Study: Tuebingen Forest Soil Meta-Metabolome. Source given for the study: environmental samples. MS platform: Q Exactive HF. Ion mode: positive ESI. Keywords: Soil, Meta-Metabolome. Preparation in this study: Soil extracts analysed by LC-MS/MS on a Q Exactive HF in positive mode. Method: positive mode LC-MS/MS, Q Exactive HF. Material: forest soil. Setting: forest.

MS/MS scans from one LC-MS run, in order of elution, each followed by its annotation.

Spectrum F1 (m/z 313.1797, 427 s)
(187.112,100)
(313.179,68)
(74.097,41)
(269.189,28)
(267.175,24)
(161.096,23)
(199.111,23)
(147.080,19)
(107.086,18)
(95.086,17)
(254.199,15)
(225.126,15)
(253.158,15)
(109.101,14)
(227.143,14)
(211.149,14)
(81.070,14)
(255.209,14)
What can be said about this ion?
Ion formula C20H25O3+; adduct and structure open.
Peaks: 81.070 C6H9+; 95.086 C7H11+; 107.086 C8H11+; 109.101 C8H13+; 147.080 C10H11O+; 161.096 C11H13O+; 187.112 C13H15O+; 199.111 C14H15O+; 211.149 C16H19+; 227.143 C16H19O+ (loss of C4H6O2); 253.158 C18H21O+ (loss of C2H4O2); 267.175 C19H23O+ (loss of CH2O2); 269.189 C19H25O+ (loss of CO2); 313.179 C20H25O3+ precursor

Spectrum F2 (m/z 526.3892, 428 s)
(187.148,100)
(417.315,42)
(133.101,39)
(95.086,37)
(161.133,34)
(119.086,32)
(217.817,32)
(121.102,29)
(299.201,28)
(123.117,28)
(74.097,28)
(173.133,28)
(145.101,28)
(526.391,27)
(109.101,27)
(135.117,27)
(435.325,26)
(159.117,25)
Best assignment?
Ion formula C33H52NO4+; adduct and structure open.
Peaks: 74.097 C4H12N+; 95.086 C7H11+; 109.101 C8H13+; 119.086 C9H11+; 123.117 C9H15+; 145.101 C11H13+; 159.117 C12H15+; 161.133 C12H17+; 173.133 C13H17+; 187.148 C14H19+; 299.201 C20H27O2+; 417.315 C30H41O+; 526.391 C33H52NO4+ precursor

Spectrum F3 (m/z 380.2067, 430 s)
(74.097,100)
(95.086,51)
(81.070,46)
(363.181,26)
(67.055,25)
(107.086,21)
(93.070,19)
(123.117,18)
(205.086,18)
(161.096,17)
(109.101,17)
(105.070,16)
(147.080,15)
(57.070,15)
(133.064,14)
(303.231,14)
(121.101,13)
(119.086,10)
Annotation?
Ion formula C20H30NO6+; adduct and structure open.
Peaks: 57.070 C4H9+; 67.055 C5H7+; 81.070 C6H9+; 93.070 C7H9+; 95.086 C7H11+; 105.070 C8H9+; 107.086 C8H11+; 109.101 C8H13+; 119.086 C9H11+; 123.117 C9H15+; 133.064 C9H9O+; 147.080 C10H11O+; 161.096 C11H13O+; 205.086 C12H13O3+; 363.181 C20H27O6+ (loss of NH3)
